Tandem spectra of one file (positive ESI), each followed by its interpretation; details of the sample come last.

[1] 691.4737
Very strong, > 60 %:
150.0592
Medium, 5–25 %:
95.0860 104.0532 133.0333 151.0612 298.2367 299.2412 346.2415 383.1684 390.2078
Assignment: Not annotated. Observed at 7.6 min.

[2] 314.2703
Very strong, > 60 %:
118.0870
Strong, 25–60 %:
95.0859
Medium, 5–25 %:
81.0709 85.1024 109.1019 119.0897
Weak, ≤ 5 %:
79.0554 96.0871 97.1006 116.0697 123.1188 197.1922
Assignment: The ion is C18H36NO3+. Class: Carboxylic acids and derivatives. (p = 1.00). Observed at 7.7 min.
Peaks:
  118.0870 = C5H12NO2+
  109.1019 = C8H13+
  95.0859 = C7H11+
  85.1024 = C6H13+
  81.0709 = C6H9+

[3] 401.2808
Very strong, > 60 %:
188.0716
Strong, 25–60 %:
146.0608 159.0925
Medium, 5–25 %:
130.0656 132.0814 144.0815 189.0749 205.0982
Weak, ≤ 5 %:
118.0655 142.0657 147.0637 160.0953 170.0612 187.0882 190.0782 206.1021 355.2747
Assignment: C24H36N2O3, [M+H]+, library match (level 2). SMILES CCCCCCCCCCCCC(=O)NC(Cc1c[nH]c2ccccc12)C(=O)O Branching and double-bond position are not determined by this spectrum. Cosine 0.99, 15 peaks. Observed at 7.7 min.
Peaks:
  205.0982 = C11H13N2O2+
  188.0716 = C11H10NO2+
  187.0882 = C11H11N2O+
  170.0612 = C11H8NO+
  159.0925 = C10H11N2+
  146.0608 = C9H8NO+
  144.0815 = C10H10N+
  142.0657 = C10H8N+
  132.0814 = C9H10N+
  130.0656 = C9H8N+
  118.0655 = C8H8N+

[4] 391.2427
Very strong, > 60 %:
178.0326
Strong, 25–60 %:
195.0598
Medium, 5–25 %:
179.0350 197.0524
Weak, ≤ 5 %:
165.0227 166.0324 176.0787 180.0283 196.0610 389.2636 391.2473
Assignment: Unknown. Observed at 7.7 min.

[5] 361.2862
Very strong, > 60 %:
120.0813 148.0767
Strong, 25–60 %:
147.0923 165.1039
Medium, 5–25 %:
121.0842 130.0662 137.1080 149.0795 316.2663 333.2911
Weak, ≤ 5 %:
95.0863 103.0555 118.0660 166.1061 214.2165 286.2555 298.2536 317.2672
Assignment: Ion C22H37N2O2+, likely [M+H]+ of C22H36N2O2; structure open. (p = 0.96). Observed at 7.8 min.
Peaks:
  333.2911 = C21H37N2O+ (CO lost)
  316.2663 = C21H34NO+ (CH3NO lost)
  165.1039 = C9H13N2O+
  148.0767 = C9H10NO+
  147.0923 = C9H11N2+
  137.1080 = C8H13N2+
  130.0662 = C9H8N+
  120.0813 = C8H10N+

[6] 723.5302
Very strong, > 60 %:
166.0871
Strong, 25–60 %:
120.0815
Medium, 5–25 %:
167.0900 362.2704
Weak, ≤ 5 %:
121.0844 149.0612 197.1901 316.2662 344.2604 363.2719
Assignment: Unknown. Observed at 7.9 min.

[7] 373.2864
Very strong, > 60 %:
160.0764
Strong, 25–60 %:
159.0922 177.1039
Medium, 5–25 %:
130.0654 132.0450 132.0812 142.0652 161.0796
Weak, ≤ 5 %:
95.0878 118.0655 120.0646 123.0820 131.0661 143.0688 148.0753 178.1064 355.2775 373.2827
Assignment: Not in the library, but it fragments like C9:0 Serotonin (CCCCCCCCC(=O)NCCc1c[nH]c2ccc(O)cc12) offset by +56.0626 = +C4H8. Likely C23H36N2O2, observed as [M+H]+. Most simply C4H8 more (longer chain), position undetermined. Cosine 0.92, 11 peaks. Observed at 8.0 min.
Peaks:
  373.2827 = precursor
  355.2775 = C23H35N2O+ (H2O lost)
  177.1039 = C10H13N2O+
  160.0764 = C10H10NO+
  159.0922 = C10H11N2+
  142.0652 = C10H8N+
  132.0812 = C9H10N+
  132.0450 = C8H6NO+
  130.0654 = C9H8N+
  118.0655 = C8H8N+

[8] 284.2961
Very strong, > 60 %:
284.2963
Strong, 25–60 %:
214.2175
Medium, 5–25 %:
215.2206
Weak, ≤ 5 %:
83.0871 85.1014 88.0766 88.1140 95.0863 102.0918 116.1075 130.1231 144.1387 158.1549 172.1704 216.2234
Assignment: The ion is C18H38NO+. Class: Fatty Acyls. (p = 1.00). Observed at 8.6 min.
Peaks:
  284.2963 = precursor
  214.2175 = C13H28NO+ (C5H10 lost)
  158.1549 = C9H20NO+
  102.0918 = C5H12NO+
  88.0766 = C4H10NO+

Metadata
Acquired on: maXis
Method: LC-MS/MS positive mode, maXis Q-ToF
Material: synthetic N-acyl amide mixture from C13:0 fatty acid
Run type: standard
Study: Synthetic mixtures of acyl amides
